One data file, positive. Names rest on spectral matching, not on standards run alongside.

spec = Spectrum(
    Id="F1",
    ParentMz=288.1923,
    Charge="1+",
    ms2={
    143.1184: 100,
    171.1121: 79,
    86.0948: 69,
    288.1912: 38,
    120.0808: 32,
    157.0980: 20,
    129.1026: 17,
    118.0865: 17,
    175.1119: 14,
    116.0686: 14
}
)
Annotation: C13H26N3O4+; most likely C13H25N3O4 as [M+H]+. No structure assigned. Elutes at 2.3 min.
Chance of each structure for C13H25N3O4 [M+H]+: Gly-Ile-Val, CCC(C)C(NC(=O)CN)C(=O)NC(C(=O)O)C(C)C, p=0.17; Gly-Leu-Val, CC(C)CC(NC(=O)CN)C(=O)NC(C(=O)O)C(C)C, p=0.09; Gly-Val-Ile, CCC(C)C(NC(=O)C(NC(=O)CN)C(C)C)C(=O)O, p=0.03; something else, p=0.71

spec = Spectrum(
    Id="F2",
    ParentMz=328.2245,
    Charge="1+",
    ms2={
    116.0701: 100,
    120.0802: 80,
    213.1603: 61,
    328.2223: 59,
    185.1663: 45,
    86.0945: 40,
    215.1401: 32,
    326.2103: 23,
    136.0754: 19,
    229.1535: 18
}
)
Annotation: Peaks explained: 229.1535 C11H21N2O3+, 215.1401 C10H19N2O3+, 213.1603 C11H21N2O2+, 136.0754 C8H10NO+, 120.0802 C8H10N+, 116.0701 C5H10NO2+. C16H30N3O4+; most likely C16H29N3O4 as [M+H]+. No structure assigned. Elutes at 2.2 min.
Chance of each structure for C16H29N3O4 [M+H]+: Val-Leu-Pro, CC(C)CC(NC(=O)C(N)C(C)C)C(=O)N1CCCC1C(=O)O, p=0.04; Leu-Val-Pro, CC(C)CC(N)C(=O)NC(C(=O)N1CCCC1C(=O)O)C(C)C, p=0.04; Val-Ile-Pro, CCC(C)C(NC(=O)C(N)C(C)C)C(=O)N1CCCC1C(=O)O, p=0.03; Ile-Val-Pro, CCC(C)C(N)C(=O)NC(C(=O)N1CCCC1C(=O)O)C(C)C, p=0.03; something else, p=0.86

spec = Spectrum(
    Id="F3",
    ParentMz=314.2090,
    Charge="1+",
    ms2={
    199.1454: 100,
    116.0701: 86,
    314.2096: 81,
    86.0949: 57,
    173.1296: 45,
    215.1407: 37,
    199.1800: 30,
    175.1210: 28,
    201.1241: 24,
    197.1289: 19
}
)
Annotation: Main product ions: 199.1454 C10H19N2O2+, 116.0701 C5H10NO2+. C15H28N3O4+; most likely C15H27N3O4 as [M+H]+. No structure assigned. Elutes at 2.1 min.

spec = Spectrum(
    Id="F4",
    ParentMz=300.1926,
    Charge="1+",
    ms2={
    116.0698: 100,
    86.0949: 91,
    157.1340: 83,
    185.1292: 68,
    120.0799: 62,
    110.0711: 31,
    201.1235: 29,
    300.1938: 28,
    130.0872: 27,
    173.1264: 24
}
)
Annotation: Peaks explained: 201.1235 C9H17N2O3+, 185.1292 C9H17N2O2+, 157.1340 C8H17N2O+, 120.0799 C8H10N+, 116.0698 C5H10NO2+, 110.0711 C5H8N3+. C14H26N3O4+; most likely C14H25N3O4 as [M+H]+. No structure assigned. Elutes at 2.2 min.

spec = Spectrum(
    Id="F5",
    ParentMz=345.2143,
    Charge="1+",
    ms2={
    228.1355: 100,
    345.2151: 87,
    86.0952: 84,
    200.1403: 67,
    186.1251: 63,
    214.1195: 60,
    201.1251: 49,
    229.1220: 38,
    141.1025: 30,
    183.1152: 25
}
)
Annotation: Peaks explained: 214.1195 C9H16N3O3+, 141.1025 C7H13N2O+. C15H29N4O5+; most likely C15H28N4O5 as [M+H]+. No structure assigned. Elutes at 2.3 min.

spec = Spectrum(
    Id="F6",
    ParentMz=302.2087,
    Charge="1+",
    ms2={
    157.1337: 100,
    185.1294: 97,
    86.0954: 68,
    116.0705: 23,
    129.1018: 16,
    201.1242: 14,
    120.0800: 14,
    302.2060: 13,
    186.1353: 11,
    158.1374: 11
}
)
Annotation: Fragments: 201.1242 C9H17N2O3+, 185.1294 C9H17N2O2+, 157.1337 C8H17N2O+, 129.1018 C6H13N2O+, 116.0705 C5H10NO2+, 86.0954 C5H12N+. C14H28N3O4+; most likely C14H27N3O4 as [M+H]+. No structure assigned. Elutes at 2.2 min.
Chance of each structure for C14H27N3O4 [M+H]+: Ala-Ile-Val, CCC(C)C(NC(=O)C(C)N)C(=O)NC(C(=O)O)C(C)C, p=0.06; Ala-Leu-Val, CC(C)CC(NC(=O)C(C)N)C(=O)NC(C(=O)O)C(C)C, p=0.04; something else, p=0.90

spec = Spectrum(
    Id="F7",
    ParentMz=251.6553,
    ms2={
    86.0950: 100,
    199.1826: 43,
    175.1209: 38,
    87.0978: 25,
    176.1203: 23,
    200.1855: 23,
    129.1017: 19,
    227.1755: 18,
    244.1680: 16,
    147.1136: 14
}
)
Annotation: Unassigned. Elutes at 1.9 min.

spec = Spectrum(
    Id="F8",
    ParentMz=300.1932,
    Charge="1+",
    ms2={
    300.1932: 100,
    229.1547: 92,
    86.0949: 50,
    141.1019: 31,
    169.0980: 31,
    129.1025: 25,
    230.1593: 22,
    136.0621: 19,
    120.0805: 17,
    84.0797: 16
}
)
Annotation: Assigned ions: 229.1547 C11H21N2O3+, 169.0980 C8H13N2O2+, 141.1019 C7H13N2O+, 129.1025 C6H13N2O+, 120.0805 C8H10N+, 84.0797 C5H10N+. C14H26N3O4+; most likely C14H25N3O4 as [M+H]+. No structure assigned. Elutes at 2.0 min.
Chance of each structure for C14H25N3O4 [M+H]+: Ala-Pro-Ile, CCC(C)C(NC(=O)C1CCCN1C(=O)C(C)N)C(=O)O, p=0.14; Ala-Pro-Leu, CC(C)CC(NC(=O)C1CCCN1C(=O)C(C)N)C(=O)O, p=0.07; something else, p=0.79

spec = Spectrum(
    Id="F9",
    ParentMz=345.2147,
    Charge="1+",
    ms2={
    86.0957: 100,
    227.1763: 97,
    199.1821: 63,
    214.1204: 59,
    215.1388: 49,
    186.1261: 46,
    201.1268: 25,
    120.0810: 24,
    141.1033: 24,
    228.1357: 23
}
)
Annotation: Assigned ions: 227.1763 C12H23N2O2+, 215.1388 C10H19N2O3+, 86.0957 C5H12N+. C15H29N4O5+; most likely C15H28N4O5 as [M+H]+. No structure assigned. Elutes at 2.2 min.
Chance of each structure for C15H28N4O5 [M+H]+: Asn-Val-Ile, CCC(C)C(NC(=O)C(NC(=O)C(N)CC(N)=O)C(C)C)C(=O)O, p=0.07; Asn-Val-Leu, CC(C)CC(NC(=O)C(NC(=O)C(N)CC(N)=O)C(C)C)C(=O)O, p=0.05; Asn-Ile-Val, CCC(C)C(NC(=O)C(N)CC(N)=O)C(=O)NC(C(=O)O)C(C)C, p=0.03; something else, p=0.85

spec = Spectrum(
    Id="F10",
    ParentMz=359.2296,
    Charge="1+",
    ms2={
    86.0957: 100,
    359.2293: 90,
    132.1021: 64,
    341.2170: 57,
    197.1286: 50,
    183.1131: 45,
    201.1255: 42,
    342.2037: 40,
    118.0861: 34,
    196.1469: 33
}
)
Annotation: Main product ions: 341.2170 C16H29N4O4+, 197.1286 C10H17N2O2+, 132.1021 C6H14NO2+, 86.0957 C5H12N+. C16H31N4O5+; most likely C16H30N4O5 as [M+H]+. No structure assigned. Elutes at 2.2 min.

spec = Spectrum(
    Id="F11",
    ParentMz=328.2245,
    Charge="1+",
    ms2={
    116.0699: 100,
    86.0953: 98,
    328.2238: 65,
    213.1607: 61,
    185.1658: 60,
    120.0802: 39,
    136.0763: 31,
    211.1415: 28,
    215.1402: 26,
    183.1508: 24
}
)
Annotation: Fragments: 116.0699 C5H10NO2+, 86.0953 C5H12N+. C16H30N3O4+; most likely C16H29N3O4 as [M+H]+. No structure assigned. Elutes at 2.3 min.
Chance of each structure for C16H29N3O4 [M+H]+: Val-Leu-Pro, CC(C)CC(NC(=O)C(N)C(C)C)C(=O)N1CCCC1C(=O)O, p=0.04; Leu-Val-Pro, CC(C)CC(N)C(=O)NC(C(=O)N1CCCC1C(=O)O)C(C)C, p=0.04; Val-Ile-Pro, CCC(C)C(NC(=O)C(N)C(C)C)C(=O)N1CCCC1C(=O)O, p=0.03; Ile-Val-Pro, CCC(C)C(N)C(=O)NC(C(=O)N1CCCC1C(=O)O)C(C)C, p=0.03; something else, p=0.86

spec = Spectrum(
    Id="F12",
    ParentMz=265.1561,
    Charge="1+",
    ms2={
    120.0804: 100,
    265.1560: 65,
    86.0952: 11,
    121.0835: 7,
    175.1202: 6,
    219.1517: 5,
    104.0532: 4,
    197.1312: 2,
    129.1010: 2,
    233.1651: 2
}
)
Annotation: Peaks explained: 120.0804 C8H10N+, 86.0952 C5H12N+. Neutral formula C14H20N2O3 ([M+H]+); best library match Phenylalanylvaline, SMILES CC(C)C(NC(=O)C(N)Cc1ccccc1)C(=O)O. (Carboxylic acids and derivatives). Elutes at 2.1 min.

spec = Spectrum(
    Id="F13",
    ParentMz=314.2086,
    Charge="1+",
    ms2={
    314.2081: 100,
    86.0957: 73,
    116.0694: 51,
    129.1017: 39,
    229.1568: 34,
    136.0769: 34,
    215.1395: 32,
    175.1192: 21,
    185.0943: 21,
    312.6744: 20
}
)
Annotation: Main product ions: 116.0694 C5H10NO2+, 86.0957 C5H12N+. Composition C15H28N3O4+; not identified further. Elutes at 2.0 min.

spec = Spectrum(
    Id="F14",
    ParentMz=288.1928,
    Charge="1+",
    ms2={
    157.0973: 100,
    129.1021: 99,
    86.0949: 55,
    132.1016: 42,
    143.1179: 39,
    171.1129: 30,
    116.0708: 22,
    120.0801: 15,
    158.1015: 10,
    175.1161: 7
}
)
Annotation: Peaks explained: 157.0973 C7H13N2O2+, 132.1016 C6H14NO2+, 129.1021 C6H13N2O+. C13H26N3O4+; most likely C13H25N3O4 as [M+H]+. No structure assigned. Likely class: Carboxylic acids and derivatives. Elutes at 2.2 min.
Chance of each structure for C13H25N3O4 [M+H]+: Gly-Val-Leu, CC(C)CC(NC(=O)C(NC(=O)CN)C(C)C)C(=O)O, p=0.16; Gly-Leu-Val, CC(C)CC(NC(=O)CN)C(=O)NC(C(=O)O)C(C)C, p=0.11; Gly-Val-Ile, CCC(C)C(NC(=O)C(NC(=O)CN)C(C)C)C(=O)O, p=0.09; Gly-Ile-Val, CCC(C)C(NC(=O)CN)C(=O)NC(C(=O)O)C(C)C, p=0.07; something else, p=0.57

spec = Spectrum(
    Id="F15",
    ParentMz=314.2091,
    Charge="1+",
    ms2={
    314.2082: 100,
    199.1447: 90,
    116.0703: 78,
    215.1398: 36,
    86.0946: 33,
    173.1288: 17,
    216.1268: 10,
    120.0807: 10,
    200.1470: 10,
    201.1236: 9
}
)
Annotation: Main product ions: 199.1447 C10H19N2O2+, 116.0703 C5H10NO2+. C15H28N3O4+; most likely C15H27N3O4 as [M+H]+. No structure assigned. Elutes at 2.1 min.

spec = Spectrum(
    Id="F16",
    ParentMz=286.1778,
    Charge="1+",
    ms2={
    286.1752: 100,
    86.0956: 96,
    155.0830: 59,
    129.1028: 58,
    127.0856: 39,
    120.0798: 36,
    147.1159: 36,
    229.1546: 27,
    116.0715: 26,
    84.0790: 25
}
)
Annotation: Peaks explained: 229.1546 C11H21N2O3+, 147.1159 C11H15+, 129.1028 C6H13N2O+, 127.0856 C6H11N2O+, 120.0798 C8H10N+, 86.0956 C5H12N+. C13H24N3O4+; most likely C13H23N3O4 as [M+H]+. No structure assigned. Elutes at 2.1 min.

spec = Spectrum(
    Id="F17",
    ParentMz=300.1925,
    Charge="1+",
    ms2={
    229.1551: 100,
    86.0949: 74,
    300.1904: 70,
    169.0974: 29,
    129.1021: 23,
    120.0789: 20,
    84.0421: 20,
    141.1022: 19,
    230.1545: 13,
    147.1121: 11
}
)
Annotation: Fragments: 229.1551 C11H21N2O3+, 169.0974 C8H13N2O2+, 147.1121 C6H15N2O2+, 141.1022 C7H13N2O+, 129.1021 C6H13N2O+. C14H26N3O4+; most likely C14H25N3O4 as [M+H]+. No structure assigned. Elutes at 2.0 min.
Chance of each structure for C14H25N3O4 [M+H]+: Ala-Pro-Ile, CCC(C)C(NC(=O)C1CCCN1C(=O)C(C)N)C(=O)O, p=0.14; Ala-Pro-Leu, CC(C)CC(NC(=O)C1CCCN1C(=O)C(C)N)C(=O)O, p=0.07; something else, p=0.79

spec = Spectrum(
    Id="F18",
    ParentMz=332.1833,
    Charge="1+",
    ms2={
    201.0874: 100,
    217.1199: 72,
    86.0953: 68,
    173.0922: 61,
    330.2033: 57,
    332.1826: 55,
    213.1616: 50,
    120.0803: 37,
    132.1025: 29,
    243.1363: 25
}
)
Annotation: Assigned ions: 201.0874 C8H13N2O4+, 173.0922 C7H13N2O3+, 86.0953 C5H12N+. C14H26N3O6+; most likely C14H25N3O6 as [M+H]+. No structure assigned. Elutes at 1.9 min.
Chance of each structure for C14H25N3O6 [M+H]+: Glu-Ala-Leu, CC(C)CC(NC(=O)C(C)NC(=O)C(N)CCC(=O)O)C(=O)O, p=0.07; Glu-Ala-Ile, CCC(C)C(NC(=O)C(C)NC(=O)C(N)CCC(=O)O)C(=O)O, p=0.04; something else, p=0.89

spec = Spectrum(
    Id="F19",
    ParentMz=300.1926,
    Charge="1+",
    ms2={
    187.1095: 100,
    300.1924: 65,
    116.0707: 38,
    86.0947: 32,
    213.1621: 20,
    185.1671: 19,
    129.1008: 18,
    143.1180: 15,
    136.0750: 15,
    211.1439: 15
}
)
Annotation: Fragment formulas: 211.1439 C11H19N2O2+, 143.1180 C7H15N2O+, 136.0750 C8H10NO+, 116.0707 C5H10NO2+. C14H26N3O4+; most likely C14H25N3O4 as [M+H]+. No structure assigned. Elutes at 1.9 min.
Chance of each structure for C14H25N3O4 [M+H]+: Ile-Pro-Ala, CCC(C)C(N)C(=O)N1CCCC1C(=O)NC(C)C(=O)O, p=0.14; Leu-Pro-Ala, CC(C)CC(N)C(=O)N1CCCC1C(=O)NC(C)C(=O)O, p=0.10; something else, p=0.76

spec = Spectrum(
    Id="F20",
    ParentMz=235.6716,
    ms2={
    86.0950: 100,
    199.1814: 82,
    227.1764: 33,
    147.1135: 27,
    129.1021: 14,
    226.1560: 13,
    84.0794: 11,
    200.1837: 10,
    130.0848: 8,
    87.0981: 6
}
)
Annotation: No confident match or formula. Elutes at 2.0 min.

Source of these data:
Source: Mus musculus
Acquired on: maXis
Study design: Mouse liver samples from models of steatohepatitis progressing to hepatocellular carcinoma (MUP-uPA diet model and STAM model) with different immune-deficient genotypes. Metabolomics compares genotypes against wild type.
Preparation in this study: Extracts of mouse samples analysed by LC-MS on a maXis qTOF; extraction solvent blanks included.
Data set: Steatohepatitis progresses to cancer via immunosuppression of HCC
